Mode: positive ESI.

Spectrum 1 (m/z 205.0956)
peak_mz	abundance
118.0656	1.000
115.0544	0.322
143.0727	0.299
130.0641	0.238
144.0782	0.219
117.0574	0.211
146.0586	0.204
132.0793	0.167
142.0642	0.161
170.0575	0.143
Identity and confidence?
Neutral formula C11H12N2O2 ([M+H]+); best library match Tryptophan, SMILES NC(Cc1c[nH]c2ccccc12)C(=O)O. (Organoheterocyclic compounds > Indoles and derivatives). RT = 1.0 min.
Fragment ions: m/z 115.0544 C9H7+ loss of C2H6N2O2; m/z 117.0574 C8H7N+•; m/z 118.0656 C8H8N+ loss of C3H5NO2; m/z 130.0641 C9H8N+ indolylmethyl (quinolinium); m/z 132.0793 C9H10N+ loss of C2H3NO2; m/z 142.0642 C10H8N+ loss of CH5NO2; m/z 143.0727 C10H9N+•; m/z 146.0586 C9H8NO+ loss of C2H5NO

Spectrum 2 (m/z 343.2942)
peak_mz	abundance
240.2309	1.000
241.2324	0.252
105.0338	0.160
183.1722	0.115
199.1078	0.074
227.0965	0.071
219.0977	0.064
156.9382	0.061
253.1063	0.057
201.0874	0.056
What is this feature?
Composition C19H39N2O3+; not identified further. Likely class: Carboxylic acids and derivatives. RT = 5.5 min.
Fragment ions: m/z 105.0338 C7H5O+; m/z 240.2309 C15H30NO+ loss of C4H9NO2

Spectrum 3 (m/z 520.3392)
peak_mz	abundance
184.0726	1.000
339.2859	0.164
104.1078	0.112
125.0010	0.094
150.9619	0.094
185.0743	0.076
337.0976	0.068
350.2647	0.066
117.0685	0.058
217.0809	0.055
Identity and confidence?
LPC 18:2, C26H50NO7P, [M+H]+; lysophosphatidylcholine by its class-specific fragments. The chain is known only by its carbons and double bonds. RT = 6.1 min.
Fragment ions: m/z 117.0685 C9H9+; m/z 184.0726 C5H15NO4P+; m/z 339.2859 C21H39O3+ loss of C5H12NO4P

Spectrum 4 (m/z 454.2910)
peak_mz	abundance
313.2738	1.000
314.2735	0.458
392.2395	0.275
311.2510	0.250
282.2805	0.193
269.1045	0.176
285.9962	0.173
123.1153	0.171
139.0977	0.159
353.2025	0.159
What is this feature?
Fragments are those of a lysophosphatidylethanolamine. Mass fits LPE 16:0, C21H44NO7P, as [M+H]+. The spectrum gives chain length, not branching or attachment site. RT = 6.3 min.
Fragment ions: m/z 123.1153 C9H15+; m/z 313.2738 C19H37O3+ loss of C2H8NO4P

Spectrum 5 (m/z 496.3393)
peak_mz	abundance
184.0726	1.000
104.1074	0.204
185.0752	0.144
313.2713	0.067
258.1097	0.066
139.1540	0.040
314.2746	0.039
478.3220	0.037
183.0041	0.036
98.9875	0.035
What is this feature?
Lipid: LPC 16:0 (C24H50NO7P, [M+H]+). RT = 6.3 min.
Fragment ions: m/z 104.1074 C5H14NO+; m/z 184.0726 C5H15NO4P+; m/z 313.2713 C19H37O3+ loss of C5H14NO4P

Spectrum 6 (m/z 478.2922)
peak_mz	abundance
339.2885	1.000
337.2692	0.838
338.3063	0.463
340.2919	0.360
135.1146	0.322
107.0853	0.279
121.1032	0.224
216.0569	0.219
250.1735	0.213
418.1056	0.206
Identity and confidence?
Lipid: LPE 18:2 (C23H44NO7P, [M+H]+). The chain is known only by its carbons and double bonds. RT = 6.3 min.
Fragment ions: m/z 107.0853 C8H11+; m/z 338.3063 C21H40NO2+ loss of C2H5O5P; m/z 339.2885 C21H39O3+ loss of C2H6NO4P

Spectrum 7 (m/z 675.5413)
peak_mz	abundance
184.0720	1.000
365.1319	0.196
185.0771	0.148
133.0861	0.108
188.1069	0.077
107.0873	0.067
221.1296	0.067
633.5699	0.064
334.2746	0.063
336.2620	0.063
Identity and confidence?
Level 3: SM 32:1;O2 | C37H75N2O6P | [M+H]+. RT = 6.8 min.
Fragment ions: m/z 184.0720 C5H15NO4P+; m/z 188.1069 C12H14NO+; m/z 221.1296 C10H22O3P+; m/z 334.2746 C21H36NO2+

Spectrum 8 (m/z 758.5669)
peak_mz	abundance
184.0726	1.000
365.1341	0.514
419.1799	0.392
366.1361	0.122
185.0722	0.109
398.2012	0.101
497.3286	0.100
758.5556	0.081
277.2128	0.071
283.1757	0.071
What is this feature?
Level 3: PC 34:2 | C42H80NO8P | [M+H]+. RT = 6.9 min.
Fragment ions: m/z 184.0726 C5H15NO4P+; m/z 365.1341 C15H26O8P+; m/z 419.1799 C19H32O8P+

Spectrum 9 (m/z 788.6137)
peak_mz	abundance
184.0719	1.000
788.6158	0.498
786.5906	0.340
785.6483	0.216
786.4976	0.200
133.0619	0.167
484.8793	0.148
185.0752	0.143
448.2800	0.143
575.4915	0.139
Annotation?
PC 36:1, C44H86NO8P, [M+H]+; phosphatidylcholine by its class-specific fragments. RT = 7.5 min.
Fragment ions: m/z 184.0719 C5H15NO4P+; m/z 448.2800 C22H43NO6P+; m/z 575.4915 C36H65NO4+•; m/z 788.6158 precursor

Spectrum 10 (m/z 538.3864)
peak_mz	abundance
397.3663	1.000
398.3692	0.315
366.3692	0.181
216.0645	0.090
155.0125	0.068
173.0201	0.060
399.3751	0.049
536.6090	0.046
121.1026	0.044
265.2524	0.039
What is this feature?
lysophosphatidylethanolamine; LPE 22:0; C27H56NO7P; [M+H]+. RT = 8.4 min.
Fragment ions: m/z 173.0201 C3H10O6P+; m/z 366.3692 C24H48NO+ loss of C3H9O6P; m/z 397.3663 C25H49O3+ loss of C2H8NO4P

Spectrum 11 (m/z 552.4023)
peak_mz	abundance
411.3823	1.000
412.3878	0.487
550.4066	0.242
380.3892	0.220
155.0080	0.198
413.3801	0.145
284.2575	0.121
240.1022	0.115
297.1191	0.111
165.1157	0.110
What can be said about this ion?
Level 3: LPE 23:0 | C28H58NO7P | [M+H]+. RT = 8.6 min.
Fragment ions: m/z 284.2575 C17H34NO2+; m/z 380.3892 C25H50NO+ loss of C3H9O6P; m/z 411.3823 C26H51O3+ loss of C2H8NO4P

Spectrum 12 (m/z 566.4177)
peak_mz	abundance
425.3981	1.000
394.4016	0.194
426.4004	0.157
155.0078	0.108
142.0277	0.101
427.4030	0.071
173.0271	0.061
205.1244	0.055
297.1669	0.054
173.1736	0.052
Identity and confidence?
Lipid: LPE 24:0 (C29H60NO7P, [M+H]+). The spectrum gives chain length, not branching or attachment site. RT = 9.5 min.
Fragment ions: m/z 394.4016 C26H52NO+ loss of C3H9O6P; m/z 425.3981 C27H53O3+ loss of C2H8NO4P

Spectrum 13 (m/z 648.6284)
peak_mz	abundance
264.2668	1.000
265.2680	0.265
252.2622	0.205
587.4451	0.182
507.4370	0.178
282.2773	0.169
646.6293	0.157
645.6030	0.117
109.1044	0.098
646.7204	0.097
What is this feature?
Head-group and chain ions give ceramide: Cer 18:1;O2/24:1, C42H81NO3, [M+H]+. Double-bond positions are not determined. RT = 9.7 min.
Fragment ions: m/z 264.2668 C18H34N+; m/z 282.2773 C18H36NO+

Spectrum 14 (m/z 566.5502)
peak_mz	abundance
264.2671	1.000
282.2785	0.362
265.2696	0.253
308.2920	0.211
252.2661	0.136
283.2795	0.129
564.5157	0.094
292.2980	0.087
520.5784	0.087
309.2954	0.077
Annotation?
ceramide; Cer 18:1;O2/18:0; C36H71NO3; [M+H]+. Double-bond positions are not determined. RT = 12.4 min.
Fragment ions: m/z 252.2661 C17H34N+; m/z 264.2671 C18H34N+; m/z 282.2785 C18H36NO+; m/z 292.2980 C20H38N+; m/z 308.2920 C20H38NO+

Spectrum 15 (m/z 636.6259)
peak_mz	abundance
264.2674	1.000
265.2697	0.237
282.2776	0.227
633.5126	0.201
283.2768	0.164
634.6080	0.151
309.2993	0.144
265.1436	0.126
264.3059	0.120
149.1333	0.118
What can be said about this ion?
Lipid: Cer 18:1;O2/23:0 (C41H81NO3, [M+H]+). Double-bond positions are not determined. RT = 12.7 min.
Fragment ions: m/z 264.2674 C18H34N+; m/z 282.2776 C18H36NO+

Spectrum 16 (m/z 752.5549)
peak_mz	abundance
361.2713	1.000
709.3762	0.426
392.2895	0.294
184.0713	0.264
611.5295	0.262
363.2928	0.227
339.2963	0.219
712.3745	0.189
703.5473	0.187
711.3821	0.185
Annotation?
Composition C43H79NO7P+; not identified further. Likely class: Glycerophospholipids. RT = 13.3 min.
Fragment ions: m/z 184.0713 C5H15NO4P+; m/z 361.2713 C23H37O3+; m/z 363.2928 C26H37N+•; m/z 392.2895 C20H43NO4P+

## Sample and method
Sample origin: Homo sapiens
MS platform: maXis
Sample metadata: treatment: culture in medium at set pH; dose: pH 6.5; material: cystic fibrosis sputum; clinical group: cystic fibrosis
Project: WinCF pH Experiment Dec 2015
Tags: Cystic Fibrosis
Accession: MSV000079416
